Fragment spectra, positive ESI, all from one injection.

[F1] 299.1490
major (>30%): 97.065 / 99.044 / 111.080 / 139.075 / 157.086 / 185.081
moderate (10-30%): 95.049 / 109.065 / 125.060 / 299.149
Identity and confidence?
Ion formula C15H23O6+; adduct and structure open. RT = 337 s.
Peaks:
  m/z 95.049 C6H7O+
  m/z 97.065 C6H9O+
  m/z 99.044 C5H7O2+
  m/z 109.065 C7H9O+
  m/z 111.080 C7H11O+
  m/z 157.086 C8H13O3+
  m/z 185.081 C9H13O4+
  m/z 299.149 C15H23O6+ (precursor)

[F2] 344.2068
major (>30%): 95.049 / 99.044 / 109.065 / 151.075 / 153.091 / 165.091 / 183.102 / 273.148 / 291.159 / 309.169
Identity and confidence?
Ion C17H30NO6+, likely [M+NH4]+ of C17H26O6; structure open. RT = 337 s.
Peaks:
  m/z 95.049 C6H7O+
  m/z 99.044 C5H7O2+
  m/z 109.065 C7H9O+
  m/z 151.075 C9H11O2+
  m/z 183.102 C10H15O3+
  m/z 273.148 C17H21O3+ (loss of H9NO3)
  m/z 291.159 C17H23O4+ (loss of 2 H2O + NH3)
  m/z 309.169 C17H25O5+ (loss of H2O + NH3)

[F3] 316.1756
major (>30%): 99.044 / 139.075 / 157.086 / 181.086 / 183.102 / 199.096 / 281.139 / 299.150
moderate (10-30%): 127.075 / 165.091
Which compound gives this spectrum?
Ion C15H26NO6+, likely [M+NH4]+ of C15H22O6; structure open. RT = 337 s.
Peaks:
  m/z 99.044 C5H7O2+
  m/z 157.086 C8H13O3+
  m/z 181.086 C10H13O3+
  m/z 183.102 C10H15O3+
  m/z 199.096 C10H15O4+
  m/z 281.139 C15H21O5+ (loss of H2O + NH3)

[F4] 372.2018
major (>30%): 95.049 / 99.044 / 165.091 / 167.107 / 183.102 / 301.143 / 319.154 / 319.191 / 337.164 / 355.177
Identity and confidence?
Ion C18H30NO7+, likely [M+NH4]+ of C18H26O7; structure open. RT = 338 s.
Peaks:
  m/z 95.049 C6H7O+
  m/z 99.044 C5H7O2+
  m/z 183.102 C10H15O3+
  m/z 301.143 C18H21O4+ (loss of H9NO3)
  m/z 319.154 C18H23O5+ (loss of 2 H2O + NH3)
  m/z 337.164 C18H25O6+ (loss of H2O + NH3)

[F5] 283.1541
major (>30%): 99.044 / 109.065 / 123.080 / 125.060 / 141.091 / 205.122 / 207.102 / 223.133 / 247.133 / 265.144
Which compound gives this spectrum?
Ion formula C15H23O5+; adduct and structure open. RT = 338 s.
Peaks:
  m/z 99.044 C5H7O2+
  m/z 109.065 C7H9O+
  m/z 141.091 C8H13O2+
  m/z 205.122 C13H17O2+ (loss of C2H6O3)
  m/z 207.102 C12H15O3+ (loss of C3H8O2)
  m/z 223.133 C13H19O3+ (loss of C2H4O2)
  m/z 247.133 C15H19O3+ (loss of 2 H2O)
  m/z 265.144 C15H21O4+ (loss of H2O)

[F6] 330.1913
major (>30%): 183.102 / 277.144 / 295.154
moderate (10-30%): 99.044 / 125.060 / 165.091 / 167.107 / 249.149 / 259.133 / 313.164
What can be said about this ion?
Ion C16H28NO6+, likely [M+NH4]+ of C16H24O6; structure open. RT = 338 s.
Peaks:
  m/z 99.044 C5H7O2+
  m/z 183.102 C10H15O3+
  m/z 249.149 C15H21O3+ (loss of CH7NO3)
  m/z 259.133 C16H19O3+ (loss of H9NO3)
  m/z 277.144 C16H21O4+ (loss of 2 H2O + NH3)
  m/z 295.154 C16H23O5+ (loss of H2O + NH3)
  m/z 313.164 C16H25O6+ (loss of NH3)

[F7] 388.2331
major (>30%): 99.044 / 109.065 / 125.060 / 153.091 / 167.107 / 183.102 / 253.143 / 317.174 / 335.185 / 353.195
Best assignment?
Ion C19H34NO7+, likely [M+NH4]+ of C19H30O7; structure open. RT = 339 s.
Peaks:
  m/z 99.044 C5H7O2+
  m/z 109.065 C7H9O+
  m/z 183.102 C10H15O3+
  m/z 317.174 C19H25O4+ (loss of H9NO3)
  m/z 335.185 C19H27O5+ (loss of 2 H2O + NH3)
  m/z 353.195 C19H29O6+ (loss of H2O + NH3)

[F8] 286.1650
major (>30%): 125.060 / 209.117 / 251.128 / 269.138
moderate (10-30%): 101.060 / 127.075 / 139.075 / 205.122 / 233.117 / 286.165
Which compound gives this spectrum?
Ion C14H24NO5+, likely [M+NH4]+ of C14H20O5; structure open. RT = 339 s.
Possible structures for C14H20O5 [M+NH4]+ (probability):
  CC1(C2CCC(C3(C)CCC(=O)O3)O2)CCC(=O)O1 (0.47)
  not listed (0.53)
Peaks:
  m/z 101.060 C5H9O2+
  m/z 205.122 C13H17O2+ (loss of CH7NO3)
  m/z 209.117 C12H17O3+ (loss of C2H7NO2)
  m/z 233.117 C14H17O3+ (loss of 2 H2O + NH3)
  m/z 251.128 C14H19O4+ (loss of H2O + NH3)
  m/z 269.138 C14H21O5+ (loss of NH3)
  m/z 286.165 C14H24NO5+ (precursor)

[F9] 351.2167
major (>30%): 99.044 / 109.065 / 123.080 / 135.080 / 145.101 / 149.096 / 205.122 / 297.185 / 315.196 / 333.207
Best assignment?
Ion formula C20H31O5+; adduct and structure open. RT = 339 s.
Peaks:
  m/z 99.044 C5H7O2+
  m/z 109.065 C7H9O+
  m/z 205.122 C13H17O2+
  m/z 297.185 C20H25O2+ (loss of 3 H2O)
  m/z 315.196 C20H27O3+ (loss of 2 H2O)
  m/z 333.207 C20H29O4+ (loss of H2O)

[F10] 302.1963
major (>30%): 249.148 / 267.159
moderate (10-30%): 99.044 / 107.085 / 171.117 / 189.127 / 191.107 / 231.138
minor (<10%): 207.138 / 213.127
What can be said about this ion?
Ion C15H28NO5+, likely [M+NH4]+ of C15H24O5; structure open. RT = 340 s.
Peaks:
  m/z 99.044 C5H7O2+
  m/z 107.085 C8H11+
  m/z 171.117 C13H15+
  m/z 189.127 C13H17O+
  m/z 191.107 C12H15O2+
  m/z 207.138 C13H19O2+ (loss of C2H9NO3)
  m/z 213.127 C15H17O+ (loss of H11NO4)
  m/z 231.138 C15H19O2+ (loss of H9NO3)
  m/z 249.148 C15H21O3+ (loss of 2 H2O + NH3)
  m/z 267.159 C15H23O4+ (loss of H2O + NH3)

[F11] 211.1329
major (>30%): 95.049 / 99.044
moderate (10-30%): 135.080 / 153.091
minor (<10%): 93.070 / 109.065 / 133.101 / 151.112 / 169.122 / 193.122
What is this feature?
Ion formula C12H19O3+; adduct and structure open. RT = 340 s.
Peaks:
  m/z 93.070 C7H9+
  m/z 95.049 C6H7O+
  m/z 99.044 C5H7O2+
  m/z 109.065 C7H9O+
  m/z 151.112 C10H15O+ (loss of C2H4O2)
  m/z 169.122 C10H17O2+ (loss of C2H2O)
  m/z 193.122 C12H17O2+ (loss of H2O)

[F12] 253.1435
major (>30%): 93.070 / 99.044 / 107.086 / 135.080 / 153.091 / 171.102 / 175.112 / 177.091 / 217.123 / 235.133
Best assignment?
Ion formula C14H21O4+; adduct and structure open. May be an in-source fragment of F7. RT = 340 s.
Peaks:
  m/z 93.070 C7H9+
  m/z 99.044 C5H7O2+
  m/z 107.086 C8H11+
  m/z 171.102 C9H15O3+ (loss of C5H6O)
  m/z 175.112 C12H15O+ (loss of C2H6O3)
  m/z 177.091 C11H13O2+ (loss of C3H8O2)
  m/z 217.123 C14H17O2+ (loss of 2 H2O)
  m/z 235.133 C14H19O3+ (loss of H2O)

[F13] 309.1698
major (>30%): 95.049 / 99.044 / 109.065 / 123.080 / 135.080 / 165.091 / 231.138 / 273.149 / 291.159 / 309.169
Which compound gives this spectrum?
Ion formula C17H25O5+; adduct and structure open. RT = 341 s.
Peaks:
  m/z 95.049 C6H7O+
  m/z 99.044 C5H7O2+
  m/z 109.065 C7H9O+
  m/z 231.138 C15H19O2+ (loss of C2H6O3)
  m/z 273.149 C17H21O3+ (loss of 2 H2O)
  m/z 291.159 C17H23O4+ (loss of H2O)
  m/z 309.169 C17H25O5+ (precursor)

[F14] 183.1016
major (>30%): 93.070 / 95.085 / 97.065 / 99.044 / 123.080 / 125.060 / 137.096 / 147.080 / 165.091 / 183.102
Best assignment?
Ion formula C10H15O3+; adduct and structure open. RT = 341 s.
Peaks:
  m/z 93.070 C7H9+ (loss of C3H6O3)
  m/z 95.085 C7H11+ (loss of C3H4O3)
  m/z 97.065 C6H9O+ (loss of C4H6O2)
  m/z 99.044 C5H7O2+ (loss of C5H8O)
  m/z 147.080 C10H11O+ (loss of 2 H2O)
  m/z 183.102 C10H15O3+ (precursor)

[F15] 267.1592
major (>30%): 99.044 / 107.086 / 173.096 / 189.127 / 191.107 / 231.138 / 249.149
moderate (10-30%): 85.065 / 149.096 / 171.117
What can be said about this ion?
Ion formula C15H23O4+; adduct and structure open. RT = 341 s.
Peaks:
  m/z 85.065 C5H9O+
  m/z 99.044 C5H7O2+
  m/z 107.086 C8H11+
  m/z 171.117 C13H15+ (loss of C2H8O4)
  m/z 173.096 C12H13O+ (loss of C3H10O3)
  m/z 189.127 C13H17O+ (loss of C2H6O3)
  m/z 191.107 C12H15O2+ (loss of C3H8O2)
  m/z 231.138 C15H19O2+ (loss of 2 H2O)
  m/z 249.149 C15H21O3+ (loss of H2O)

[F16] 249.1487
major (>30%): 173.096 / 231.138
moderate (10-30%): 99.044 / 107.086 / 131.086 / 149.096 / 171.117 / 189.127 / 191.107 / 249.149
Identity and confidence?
Ion formula C15H21O3+; adduct and structure open. RT = 342 s.
Peaks:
  m/z 99.044 C5H7O2+
  m/z 107.086 C8H11+
  m/z 131.086 C10H11+
  m/z 171.117 C13H15+ (loss of C2H6O3)
  m/z 173.096 C12H13O+ (loss of C3H8O2)
  m/z 189.127 C13H17O+ (loss of C2H4O2)
  m/z 191.107 C12H15O2+ (loss of C3H6O)
  m/z 231.138 C15H19O2+ (loss of H2O)
  m/z 249.149 C15H21O3+ (precursor)

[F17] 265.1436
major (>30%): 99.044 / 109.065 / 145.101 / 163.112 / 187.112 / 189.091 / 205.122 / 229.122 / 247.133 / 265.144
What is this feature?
Ion formula C15H21O4+; adduct and structure open. RT = 342 s.
Peaks:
  m/z 99.044 C5H7O2+
  m/z 109.065 C7H9O+
  m/z 163.112 C11H15O+
  m/z 187.112 C13H15O+ (loss of C2H6O3)
  m/z 189.091 C12H13O2+ (loss of C3H8O2)
  m/z 205.122 C13H17O2+ (loss of C2H4O2)
  m/z 229.122 C15H17O2+ (loss of 2 H2O)
  m/z 247.133 C15H19O3+ (loss of H2O)
  m/z 265.144 C15H21O4+ (precursor)

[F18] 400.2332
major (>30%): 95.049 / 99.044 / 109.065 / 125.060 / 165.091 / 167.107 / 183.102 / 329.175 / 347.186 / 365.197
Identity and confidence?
Ion C20H34NO7+, likely [M+NH4]+ of C20H30O7; structure open. RT = 342 s.
Peaks:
  m/z 95.049 C6H7O+
  m/z 99.044 C5H7O2+
  m/z 109.065 C7H9O+
  m/z 183.102 C10H15O3+
  m/z 329.175 C20H25O4+ (loss of H9NO3)
  m/z 347.186 C20H27O5+ (loss of 2 H2O + NH3)
  m/z 365.197 C20H29O6+ (loss of H2O + NH3)

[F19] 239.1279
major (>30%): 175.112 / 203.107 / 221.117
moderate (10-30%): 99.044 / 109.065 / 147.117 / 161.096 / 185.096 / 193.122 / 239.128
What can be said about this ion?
Level 3: related to the [M+H-H2O]+ ion of artemisinin, CC1CCC2C(C)C(=O)OC3OC4(C)CCC1C32OO4, with -C2H2 (-26.0157 Da). That gives C13H19O4+. Treat the relationship as a lead only. RT = 342 s.
Peaks:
  m/z 99.044 C5H7O2+
  m/z 109.065 C7H9O+
  m/z 147.117 C11H15+ (loss of C2H4O4)
  m/z 161.096 C11H13O+ (loss of C2H6O3)
  m/z 175.112 C12H15O+ (loss of CH2O2 + H2O)
  m/z 185.096 C13H13O+ (loss of 3 H2O)
  m/z 193.122 C12H17O2+ (loss of CH2O2)
  m/z 203.107 C13H15O2+ (loss of 2 H2O)
  m/z 221.117 C13H17O3+ (loss of H2O)
  m/z 239.128 C13H19O4+ (precursor)

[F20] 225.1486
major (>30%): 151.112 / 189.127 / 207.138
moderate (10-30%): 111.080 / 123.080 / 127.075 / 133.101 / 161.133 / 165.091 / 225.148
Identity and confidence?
Ion C13H21O3+, likely [M+H]+ of C13H20O3; structure open. RT = 343 s.
Peaks:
  m/z 111.080 C7H11O+
  m/z 151.112 C10H15O+ (loss of C3H6O2)
  m/z 161.133 C12H17+ (loss of CH2O2 + H2O)
  m/z 189.127 C13H17O+ (loss of 2 H2O)
  m/z 207.138 C13H19O2+ (loss of H2O)
  m/z 225.148 C13H21O3+ (precursor)

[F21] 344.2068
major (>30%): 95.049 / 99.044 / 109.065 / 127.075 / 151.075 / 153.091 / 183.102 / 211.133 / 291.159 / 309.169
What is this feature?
Ion C17H30NO6+, likely [M+NH4]+ of C17H26O6; structure open. RT = 343 s.
Peaks:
  m/z 95.049 C6H7O+
  m/z 99.044 C5H7O2+
  m/z 109.065 C7H9O+
  m/z 151.075 C9H11O2+
  m/z 183.102 C10H15O3+
  m/z 211.133 C12H19O3+
  m/z 291.159 C17H23O4+ (loss of 2 H2O + NH3)
  m/z 309.169 C17H25O5+ (loss of H2O + NH3)

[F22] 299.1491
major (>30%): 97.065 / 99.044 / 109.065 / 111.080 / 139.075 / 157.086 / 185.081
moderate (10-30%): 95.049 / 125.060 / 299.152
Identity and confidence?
Ion formula C15H23O6+; adduct and structure open. RT = 343 s.
Peaks:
  m/z 95.049 C6H7O+
  m/z 97.065 C6H9O+
  m/z 99.044 C5H7O2+
  m/z 109.065 C7H9O+
  m/z 111.080 C7H11O+
  m/z 157.086 C8H13O3+
  m/z 185.081 C9H13O4+
  m/z 299.152 C15H23O6+ (precursor)

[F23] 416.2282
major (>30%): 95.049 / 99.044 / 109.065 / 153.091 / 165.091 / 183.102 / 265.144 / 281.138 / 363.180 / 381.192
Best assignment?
Ion C20H34NO8+, likely [M+NH4]+ of C20H30O8; structure open. RT = 344 s.
Peaks:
  m/z 95.049 C6H7O+
  m/z 99.044 C5H7O2+
  m/z 109.065 C7H9O+
  m/z 183.102 C10H15O3+
  m/z 265.144 C15H21O4+
  m/z 281.138 C15H21O5+
  m/z 363.180 C20H27O6+ (loss of 2 H2O + NH3)
  m/z 381.192 C20H29O7+ (loss of H2O + NH3)

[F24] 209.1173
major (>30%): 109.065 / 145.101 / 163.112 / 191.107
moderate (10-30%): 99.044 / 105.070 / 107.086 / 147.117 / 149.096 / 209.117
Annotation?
Ion formula C12H17O3+; adduct and structure open. RT = 344 s.
Peaks:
  m/z 99.044 C5H7O2+
  m/z 105.070 C8H9+
  m/z 107.086 C8H11+
  m/z 109.065 C7H9O+
  m/z 147.117 C11H15+ (loss of CH2O3)
  m/z 163.112 C11H15O+ (loss of CH2O2)
  m/z 191.107 C12H15O2+ (loss of H2O)
  m/z 209.117 C12H17O3+ (precursor)

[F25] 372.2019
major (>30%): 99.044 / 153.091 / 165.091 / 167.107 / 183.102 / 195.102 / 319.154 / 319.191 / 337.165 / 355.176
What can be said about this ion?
Ion C18H30NO7+, likely [M+NH4]+ of C18H26O7; structure open. RT = 344 s.
Peaks:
  m/z 99.044 C5H7O2+
  m/z 183.102 C10H15O3+
  m/z 195.102 C11H15O3+
  m/z 319.154 C18H23O5+ (loss of 2 H2O + NH3)
  m/z 337.165 C18H25O6+ (loss of H2O + NH3)
  m/z 355.176 C18H27O7+ (loss of NH3)

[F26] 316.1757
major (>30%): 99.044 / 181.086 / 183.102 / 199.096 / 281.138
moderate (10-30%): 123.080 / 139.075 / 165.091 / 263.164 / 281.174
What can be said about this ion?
Ion C15H26NO6+, likely [M+NH4]+ of C15H22O6; structure open. RT = 344 s.
Peaks:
  m/z 99.044 C5H7O2+
  m/z 181.086 C10H13O3+
  m/z 183.102 C10H15O3+
  m/z 199.096 C10H15O4+
  m/z 281.138 C15H21O5+ (loss of H2O + NH3)

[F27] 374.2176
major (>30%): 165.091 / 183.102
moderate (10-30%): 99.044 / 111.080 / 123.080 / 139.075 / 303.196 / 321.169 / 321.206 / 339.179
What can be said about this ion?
Ion C18H32NO7+, likely [M+NH4]+ of C18H28O7; structure open. RT = 345 s.
Peaks:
  m/z 99.044 C5H7O2+
  m/z 111.080 C7H11O+
  m/z 183.102 C10H15O3+
  m/z 321.169 C18H25O5+ (loss of 2 H2O + NH3)
  m/z 339.179 C18H27O6+ (loss of H2O + NH3)

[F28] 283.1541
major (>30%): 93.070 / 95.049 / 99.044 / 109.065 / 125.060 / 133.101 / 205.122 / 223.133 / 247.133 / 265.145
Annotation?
Ion formula C15H23O5+; adduct and structure open. RT = 345 s.
Peaks:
  m/z 93.070 C7H9+
  m/z 95.049 C6H7O+
  m/z 99.044 C5H7O2+
  m/z 109.065 C7H9O+
  m/z 205.122 C13H17O2+ (loss of C2H6O3)
  m/z 223.133 C13H19O3+ (loss of C2H4O2)
  m/z 247.133 C15H19O3+ (loss of 2 H2O)
  m/z 265.145 C15H21O4+ (loss of H2O)

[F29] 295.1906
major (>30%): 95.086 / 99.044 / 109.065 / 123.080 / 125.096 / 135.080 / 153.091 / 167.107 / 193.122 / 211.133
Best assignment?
Ion C17H27O4+, likely [M+H]+ of C17H26O4; structure open. RT = 345 s.
Peaks:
  m/z 95.086 C7H11+
  m/z 99.044 C5H7O2+
  m/z 109.065 C7H9O+
  m/z 193.122 C12H17O2+
  m/z 211.133 C12H19O3+ (loss of C5H8O)

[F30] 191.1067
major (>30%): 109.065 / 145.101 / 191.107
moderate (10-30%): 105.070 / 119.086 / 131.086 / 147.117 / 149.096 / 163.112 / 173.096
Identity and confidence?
Ion formula C12H15O2+; adduct and structure open. RT = 345 s.
Peaks:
  m/z 105.070 C8H9+ (loss of C4H6O2)
  m/z 109.065 C7H9O+ (loss of C5H6O)
  m/z 119.086 C9H11+ (loss of C3H4O2)
  m/z 131.086 C10H11+ (loss of C2H4O2)
  m/z 147.117 C11H15+ (loss of CO2)
  m/z 163.112 C11H15O+ (loss of CO)
  m/z 173.096 C12H13O+ (loss of H2O)
  m/z 191.107 C12H15O2+ (precursor)

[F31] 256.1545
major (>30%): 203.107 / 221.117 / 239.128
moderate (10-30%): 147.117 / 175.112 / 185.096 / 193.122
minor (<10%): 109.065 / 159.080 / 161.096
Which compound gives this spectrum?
Ion C13H22NO4+, likely [M+NH4]+ of C13H18O4; structure open. RT = 345 s.
Possible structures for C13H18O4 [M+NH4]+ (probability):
  CC12CCC(O)(CC=CC3CC(=O)OC3C1)O2 (0.06)
  CC12CCC(=O)C(CCC(=O)O)C1CCC2=O (0.05)
  not listed (0.89)
Peaks:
  m/z 109.065 C7H9O+
  m/z 147.117 C11H15+
  m/z 159.080 C11H11O+ (loss of C2H11NO3)
  m/z 161.096 C11H13O+ (loss of C2H9NO3)
  m/z 175.112 C12H15O+ (loss of CH7NO3)
  m/z 185.096 C13H13O+ (loss of H9NO3)
  m/z 193.122 C12H17O2+ (loss of CH5NO2)
  m/z 203.107 C13H15O2+ (loss of 2 H2O + NH3)
  m/z 221.117 C13H17O3+ (loss of H2O + NH3)
  m/z 239.128 C13H19O4+ (loss of NH3)

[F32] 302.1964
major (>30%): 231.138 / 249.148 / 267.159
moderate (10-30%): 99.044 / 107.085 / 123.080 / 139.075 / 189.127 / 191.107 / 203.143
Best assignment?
Ion formula C15H28NO5+; adduct and structure open. RT = 346 s.
Peaks:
  m/z 99.044 C5H7O2+
  m/z 107.085 C8H11+
  m/z 189.127 C13H17O+
  m/z 191.107 C12H15O2+
  m/z 203.143 C14H19O+ (loss of CH9NO4)
  m/z 231.138 C15H19O2+ (loss of H9NO3)
  m/z 249.148 C15H21O3+ (loss of 2 H2O + NH3)
  m/z 267.159 C15H23O4+ (loss of H2O + NH3)

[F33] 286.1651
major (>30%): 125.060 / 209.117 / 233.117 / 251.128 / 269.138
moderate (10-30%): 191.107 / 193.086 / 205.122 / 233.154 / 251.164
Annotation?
Ion C14H24NO5+, likely [M+NH4]+ of C14H20O5; structure open. RT = 346 s.
Possible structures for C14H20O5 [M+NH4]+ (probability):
  CC1(C2CCC(C3(C)CCC(=O)O3)O2)CCC(=O)O1 (0.47)
  not listed (0.53)
Peaks:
  m/z 191.107 C12H15O2+ (loss of C2H9NO3)
  m/z 193.086 C11H13O3+ (loss of C3H11NO2)
  m/z 205.122 C13H17O2+ (loss of CH7NO3)
  m/z 209.117 C12H17O3+ (loss of C2H7NO2)
  m/z 233.117 C14H17O3+ (loss of 2 H2O + NH3)
  m/z 251.128 C14H19O4+ (loss of H2O + NH3)
  m/z 269.138 C14H21O5+ (loss of NH3)

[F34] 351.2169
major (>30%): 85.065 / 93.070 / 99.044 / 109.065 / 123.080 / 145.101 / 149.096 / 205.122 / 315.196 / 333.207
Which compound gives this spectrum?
Ion formula C20H31O5+; adduct and structure open. RT = 346 s.
Peaks:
  m/z 85.065 C5H9O+
  m/z 93.070 C7H9+
  m/z 99.044 C5H7O2+
  m/z 109.065 C7H9O+
  m/z 205.122 C13H17O2+
  m/z 315.196 C20H27O3+ (loss of 2 H2O)
  m/z 333.207 C20H29O4+ (loss of H2O)

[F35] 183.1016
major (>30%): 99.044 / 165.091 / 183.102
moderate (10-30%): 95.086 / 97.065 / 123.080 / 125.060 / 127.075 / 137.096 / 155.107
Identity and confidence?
Ion formula C10H15O3+; adduct and structure open. May be an in-source fragment. RT = 347 s.
Peaks:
  m/z 95.086 C7H11+ (loss of C3H4O3)
  m/z 97.065 C6H9O+ (loss of C4H6O2)
  m/z 99.044 C5H7O2+ (loss of C5H8O)
  m/z 155.107 C9H15O2+ (loss of CO)
  m/z 183.102 C10H15O3+ (precursor)

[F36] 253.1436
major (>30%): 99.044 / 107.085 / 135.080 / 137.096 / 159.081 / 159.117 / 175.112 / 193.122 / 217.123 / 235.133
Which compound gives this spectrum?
Ion formula C14H21O4+; adduct and structure open. RT = 347 s.
Peaks:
  m/z 99.044 C5H7O2+
  m/z 107.085 C8H11+
  m/z 159.081 C11H11O+ (loss of C3H10O3)
  m/z 159.117 C12H15+ (loss of C2H6O4)
  m/z 175.112 C12H15O+ (loss of C2H6O3)
  m/z 193.122 C12H17O2+ (loss of C2H4O2)
  m/z 217.123 C14H17O2+ (loss of 2 H2O)
  m/z 235.133 C14H19O3+ (loss of H2O)

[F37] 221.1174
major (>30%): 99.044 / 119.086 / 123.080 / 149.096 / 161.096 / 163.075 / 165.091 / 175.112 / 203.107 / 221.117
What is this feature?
Ion formula C13H17O3+; adduct and structure open. RT = 347 s.
Peaks:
  m/z 99.044 C5H7O2+
  m/z 119.086 C9H11+
  m/z 161.096 C11H13O+ (loss of C2H4O2)
  m/z 163.075 C10H11O2+ (loss of C3H6O)
  m/z 175.112 C12H15O+ (loss of CH2O2)
  m/z 203.107 C13H15O2+ (loss of H2O)
  m/z 221.117 C13H17O3+ (precursor)

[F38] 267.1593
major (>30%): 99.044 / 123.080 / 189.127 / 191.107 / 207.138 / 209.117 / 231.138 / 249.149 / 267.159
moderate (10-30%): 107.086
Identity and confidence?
Ion formula C15H23O4+; adduct and structure open. RT = 348 s.
Peaks:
  m/z 99.044 C5H7O2+
  m/z 107.086 C8H11+
  m/z 189.127 C13H17O+ (loss of C2H6O3)
  m/z 191.107 C12H15O2+ (loss of C3H8O2)
  m/z 207.138 C13H19O2+ (loss of C2H4O2)
  m/z 209.117 C12H17O3+ (loss of C3H6O)
  m/z 231.138 C15H19O2+ (loss of 2 H2O)
  m/z 249.149 C15H21O3+ (loss of H2O)
  m/z 267.159 C15H23O4+ (precursor)

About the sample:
Source given for the study: environmental samples
MS platform: Q Exactive
Study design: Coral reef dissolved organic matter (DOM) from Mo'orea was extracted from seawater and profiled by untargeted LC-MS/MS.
Method: Q Exactive LC-MS/MS, PPL extract
Material: seawater DOM (PPL extract)
Setting: coral reef, Mo'orea
Dataset: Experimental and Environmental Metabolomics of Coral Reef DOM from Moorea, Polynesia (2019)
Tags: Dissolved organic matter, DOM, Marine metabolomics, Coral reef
